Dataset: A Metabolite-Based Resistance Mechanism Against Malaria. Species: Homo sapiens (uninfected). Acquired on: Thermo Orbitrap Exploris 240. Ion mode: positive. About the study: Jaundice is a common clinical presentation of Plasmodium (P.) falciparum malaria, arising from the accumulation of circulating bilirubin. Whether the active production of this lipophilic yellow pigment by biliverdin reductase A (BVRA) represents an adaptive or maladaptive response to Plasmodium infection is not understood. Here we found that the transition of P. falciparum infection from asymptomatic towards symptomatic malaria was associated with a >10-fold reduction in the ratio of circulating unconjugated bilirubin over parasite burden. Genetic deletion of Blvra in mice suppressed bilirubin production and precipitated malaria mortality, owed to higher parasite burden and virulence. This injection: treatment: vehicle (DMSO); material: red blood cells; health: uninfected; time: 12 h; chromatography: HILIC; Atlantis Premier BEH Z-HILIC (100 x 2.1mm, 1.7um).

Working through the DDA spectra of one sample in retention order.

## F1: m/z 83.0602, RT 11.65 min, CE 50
• 42.0338 → 100 = C2H4N+ loss of C2H3N
• 83.0604 → 27 = C4H7N2+ precursor
ID: Ion formula C4H7N2+; adduct and structure open.

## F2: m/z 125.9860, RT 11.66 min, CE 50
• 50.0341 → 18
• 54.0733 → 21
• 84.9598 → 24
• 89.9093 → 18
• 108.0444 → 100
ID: No confident match or formula.

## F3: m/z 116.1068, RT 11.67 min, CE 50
• 70.0650 → 100 = C4H8N+ loss of C2H6O
• 72.0807 → 33 = C4H10N+ loss of C2H4O
• 73.0841 → 9
• 94.9445 → 6
• 98.0967 → 18 = C6H12N+ loss of H2O
• 116.1070 → 14 = C6H14NO+ precursor
ID: Ion formula C6H14NO+; adduct and structure open.

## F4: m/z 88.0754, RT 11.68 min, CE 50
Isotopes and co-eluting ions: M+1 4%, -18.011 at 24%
• 43.0178 → 19 = C2H3O+ loss of C2H7N
• 44.0496 → 8 = C2H6N+ loss of C2H4O
• 56.8945 → 9
• 60.9288 → 9
• 70.0650 → 65 = C4H8N+ loss of H2O
• 71.0481 → 9 = C4H7O+ loss of NH3
• 74.8733 → 9
• 88.0755 → 100 = C4H10NO+ precursor
ID: Ion C4H10NO+, likely [M+H]+ of C4H9NO; structure open.
Candidates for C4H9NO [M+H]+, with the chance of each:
- 3-aminobutan-2-one, CC(=O)C(C)N, p=0.11
- 4-iminobutan-2-ol, CC(O)CC=N, p=0.03
- none of these, p=0.86

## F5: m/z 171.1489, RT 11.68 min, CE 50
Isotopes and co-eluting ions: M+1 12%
• 46.0650 → 100 = C2H8N+
• 55.0545 → 38 = C4H7+
• 72.0446 → 84 = C3H6NO+ loss of C6H13N
• 83.0857 → 33 = C6H11+ (piece *C1CCCCC1)
• 83.9832 → 24
• 89.0713 → 46 = C3H9N2O+ loss of C6H10
• 111.1454 → 20
• 171.1496 → 29 = C9H19N2O+ precursor
ID: [M+H]+ of C9H18N2O: 3-Cyclohexyl-1,1-dimethylurea, CN(C)C(=O)NC1CCCCC1.
Candidates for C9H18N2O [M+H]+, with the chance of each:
- 3-Cyclohexyl-1,1-dimethylurea, CN(C)C(=O)NC1CCCCC1, p=0.92
- none of these, p=0.08

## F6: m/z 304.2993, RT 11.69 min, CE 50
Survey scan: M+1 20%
• 58.0650 → 43 = C3H8N+
• 91.0541 → 100 = C7H7+
• 212.2372 → 20 = C14H30N+ loss of C7H8
• 304.2994 → 52 = C21H38N+ precursor
ID: Benzododecinium, CCCCCCCCCCCC[N+](C)(C)Cc1ccccc1 or a close isomer (C21H38N, [M]+).
Candidates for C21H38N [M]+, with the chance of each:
- Benzododecinium, CCCCCCCCCCCC[N+](C)(C)Cc1ccccc1, p=0.97
- none of these, p=0.03

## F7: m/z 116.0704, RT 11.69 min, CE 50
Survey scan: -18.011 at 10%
• 54.8981 → 7
• 70.0651 → 100 = C4H8N+ pyrrolinium (proline/pyrrolidine immonium)
• 72.0810 → 27 = C4H10N+ loss of CO2
• 73.0841 → 7
• 98.0964 → 14
• 116.0707 → 21 = C5H10NO2+ precursor
ID: [M+H]+ of C5H9NO2: Proline, O=C(O)C1CCCN1.
Candidates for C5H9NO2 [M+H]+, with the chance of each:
- Proline, O=C(O)C1CCCN1, p=0.94
- none of these, p=0.06

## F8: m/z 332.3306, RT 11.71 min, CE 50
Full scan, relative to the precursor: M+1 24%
• 58.0650 → 44 = C3H8N+
• 91.0541 → 100 = C7H7+
• 240.2684 → 25 = C16H34N+ loss of C7H8
• 332.3306 → 78 = C23H42N+ precursor
ID: Ion formula C23H42N+; adduct and structure open.

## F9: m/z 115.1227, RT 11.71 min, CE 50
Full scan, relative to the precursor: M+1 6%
• 44.0495 → 5 = C2H6N+ loss of C4H9N
• 55.0542 → 22 = C4H7+ loss of C2H8N2
• 70.0652 → 7 = C4H8N+ loss of C2H7N
• 72.0807 → 100 = C4H10N+ loss of C2H5N
• 115.1231 → 7 = C6H15N2+ precursor
ID: Ion C6H15N2+, likely [M+H]+ of C6H14N2; structure open.
Candidates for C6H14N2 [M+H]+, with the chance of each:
- 2,4,5-trimethylimidazolidine, CC1NC(C)C(C)N1, p=0.05
- 2-methyl-1,3-diazepane, CC1NCCCCN1, p=0.04
- N'-ethenylbutane-1,4-diamine, C=CNCCCCN, p=0.04
- 2-(aziridin-1-yl)-2-methylpropan-1-amine, CC(C)(CN)N1CC1, p=0.03
- none of these, p=0.84

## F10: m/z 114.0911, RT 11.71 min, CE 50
• 43.0178 → 7 = C2H3O+ loss of C4H9N
• 44.0494 → 100 = C2H6N+ loss of C4H6O
• 70.0652 → 8 = C4H8N+ loss of C2H4O
• 72.0807 → 22 = C4H10N+ loss of C2H2O
• 86.0600 → 9 = C4H8NO+ loss of C2H4
• 86.0713 → 7
• 108.9792 → 4
• 114.0911 → 26 = C6H12NO+ precursor
ID: Ion formula C6H12NO+; adduct and structure open.

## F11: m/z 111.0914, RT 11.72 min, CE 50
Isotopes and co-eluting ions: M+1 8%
• 41.0385 → 1 = C3H5+ loss of C3H6N2
• 42.0338 → 1 = C2H4N+ loss of C4H7N
• 43.0542 → 1 = C3H7+ loss of C3H4N2
• 70.0651 → 17 = C4H8N+ loss of C2H3N
• 111.0916 → 100 = C6H11N2+ precursor
ID: Ion formula C6H11N2+; adduct and structure open.

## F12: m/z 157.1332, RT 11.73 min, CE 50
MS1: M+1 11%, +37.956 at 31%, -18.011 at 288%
• 66.9835 → 43
• 70.0651 → 64 = C4H8N+ loss of C4H9NO
• 113.1075 → 100 = C6H13N2+ loss of C2H4O
• 114.0916 → 51 = C6H12NO+ loss of C2H5N
ID: Ion C8H17N2O+, likely [M+H]+ of C8H16N2O; structure open.

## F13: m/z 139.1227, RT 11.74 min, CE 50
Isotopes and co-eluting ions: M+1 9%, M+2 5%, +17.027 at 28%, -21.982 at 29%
• 42.0338 → 5 = C2H4N+ loss of C6H11N
• 42.9370 → 3
• 70.0651 → 7 = C4H8N+ loss of C4H7N
• 92.1103 → 12
• 97.0760 → 6 = C5H9N2+ loss of C3H6
• 98.0965 → 12 = C6H12N+ loss of C2H3N
• 111.0918 → 12 = C6H11N2+ loss of C2H4
• 121.0398 → 6
• 139.1229 → 100 = C8H15N2+ precursor
ID: Ion formula C8H15N2+; adduct and structure open.

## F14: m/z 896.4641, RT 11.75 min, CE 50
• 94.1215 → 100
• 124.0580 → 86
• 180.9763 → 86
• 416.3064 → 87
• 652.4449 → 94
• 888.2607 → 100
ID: No confident match or formula.

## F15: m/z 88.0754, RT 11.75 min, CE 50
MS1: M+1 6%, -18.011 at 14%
• 43.0179 → 25 = C2H3O+ loss of C2H7N
• 70.0652 → 65 = C4H8N+ loss of H2O
• 71.0489 → 13 = C4H7O+ loss of NH3
• 88.0756 → 100 = C4H10NO+ precursor
ID: Ion C4H10NO+, likely [M+H]+ of C4H9NO; structure open.
Candidates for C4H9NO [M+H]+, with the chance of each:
- 3-aminobutan-2-one, CC(=O)C(C)N, p=0.12
- 4-iminobutan-2-ol, CC(O)CC=N, p=0.03
- none of these, p=0.85

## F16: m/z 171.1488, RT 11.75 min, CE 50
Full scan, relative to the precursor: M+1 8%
• 46.0651 → 100 = C2H8N+
• 49.0770 → 20
• 55.0541 → 35 = C4H7+
• 60.9178 → 21
• 72.0445 → 81 = C3H6NO+ loss of C6H13N
• 83.0851 → 31 = C6H11+ (piece *C1CCCCC1)
• 89.0707 → 56 = C3H9N2O+ loss of C6H10
• 138.8638 → 20
ID: [M+H]+ of C9H18N2O: 3-Cyclohexyl-1,1-dimethylurea, CN(C)C(=O)NC1CCCCC1. Class: Organic carbonic acids and derivatives.
Candidates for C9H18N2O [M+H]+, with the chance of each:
- 3-Cyclohexyl-1,1-dimethylurea, CN(C)C(=O)NC1CCCCC1, p=0.91
- none of these, p=0.09

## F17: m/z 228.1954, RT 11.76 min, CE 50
• 60.0807 → 15 = C3H10N+
• 70.0650 → 100 = C4H8N+
• 95.0856 → 17 = C7H11+
• 141.1021 → 29
• 169.0965 → 27
ID: Ion formula C13H26NO2+; adduct and structure open.

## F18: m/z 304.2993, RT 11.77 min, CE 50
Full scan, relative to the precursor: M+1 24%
• 58.0651 → 33 = C3H8N+
• 91.0541 → 100 = C7H7+
• 212.2374 → 22 = C14H30N+ loss of C7H8
• 304.2993 → 48 = C21H38N+ precursor
ID: Benzododecinium, CCCCCCCCCCCC[N+](C)(C)Cc1ccccc1 or a close isomer (C21H38N, [M]+).
Candidates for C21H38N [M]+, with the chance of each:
- Benzododecinium, CCCCCCCCCCCC[N+](C)(C)Cc1ccccc1, p=0.97
- none of these, p=0.03

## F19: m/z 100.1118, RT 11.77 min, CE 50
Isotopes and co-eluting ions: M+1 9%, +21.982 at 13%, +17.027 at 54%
• 41.0077 → 5
• 50.0719 → 5
• 55.0543 → 16 = C4H7+ loss of C2H7N
• 83.0854 → 8 = C6H11+ loss of NH3
• 100.1120 → 100 = C6H14N+ precursor
ID: Ion formula C6H14N+; adduct and structure open.

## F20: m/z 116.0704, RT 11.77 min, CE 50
• 70.0651 → 100 = C4H8N+ pyrrolinium (proline/pyrrolidine immonium)
• 72.0807 → 34 = C4H10N+ loss of CO2
• 73.0840 → 6
• 98.0965 → 22
• 116.0707 → 26 = C5H10NO2+ precursor
ID: [M+H]+ of C5H9NO2: Proline, O=C(O)C1CCCN1.
Candidates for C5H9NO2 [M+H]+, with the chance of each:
- Proline, O=C(O)C1CCCN1, p=0.94
- none of these, p=0.06

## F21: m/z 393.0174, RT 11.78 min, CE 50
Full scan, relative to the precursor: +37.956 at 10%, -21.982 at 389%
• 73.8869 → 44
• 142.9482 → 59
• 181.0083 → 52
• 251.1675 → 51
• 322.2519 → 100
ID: No annotation.

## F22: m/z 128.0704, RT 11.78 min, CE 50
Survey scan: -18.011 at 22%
• 55.0539 → 16 = C4H7+ loss of C2H3NO2
• 82.0652 → 65 = C5H8N+ loss of CH2O2
• 128.0706 → 100 = C6H10NO2+ precursor
ID: Ion formula C6H10NO2+; adduct and structure open.
Candidates, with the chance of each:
- O=C(O)C1=NCCCC1 as [M+H]+, p=0.31
- Isoguvacine, O=C(O)C1=CCNCC1 as [M+H]+, p=0.07
- O=C(O)C1CCC(O)CN1 as [M+H-H2O]+, p=0.04
- 4-Methylene-proline, C=C1CNC(C(=O)O)C1 as [M+H]+, p=0.04
- none of these, p=0.54

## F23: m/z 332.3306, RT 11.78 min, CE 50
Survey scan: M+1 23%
• 58.0650 → 41 = C3H8N+
• 91.0541 → 100 = C7H7+
• 240.2685 → 25 = C16H34N+ loss of C7H8
• 332.3307 → 64 = C23H42N+ precursor
ID: Ion formula C23H42N+; adduct and structure open.

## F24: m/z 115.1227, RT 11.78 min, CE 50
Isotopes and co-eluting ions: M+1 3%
• 44.0493 → 7 = C2H6N+ loss of C4H9N
• 55.0541 → 23 = C4H7+ loss of C2H8N2
• 70.0651 → 5 = C4H8N+ loss of C2H7N
• 72.0807 → 100 = C4H10N+ loss of C2H5N
• 98.0963 → 5 = C6H12N+ loss of NH3
• 115.1231 → 6 = C6H15N2+ precursor
ID: Ion C6H15N2+, likely [M+H]+ of C6H14N2; structure open.
Candidates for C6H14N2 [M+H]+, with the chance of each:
- 2,4,5-trimethylimidazolidine, CC1NC(C)C(C)N1, p=0.05
- 2-methyl-1,3-diazepane, CC1NCCCCN1, p=0.04
- N'-ethenylbutane-1,4-diamine, C=CNCCCCN, p=0.04
- 2-(aziridin-1-yl)-2-methylpropan-1-amine, CC(C)(CN)N1CC1, p=0.03
- none of these, p=0.84

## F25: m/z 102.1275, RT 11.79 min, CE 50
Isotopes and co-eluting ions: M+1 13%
• 46.0650 → 6 = C2H8N+ loss of C4H8
• 58.0651 → 7 = C3H8N+ loss of C3H8
• 74.0963 → 11 = C4H12N+ loss of C2H4
• 102.1275 → 100 = C6H16N+ precursor
ID: Ion formula C6H16N+; adduct and structure open. Possibly formed in the source.
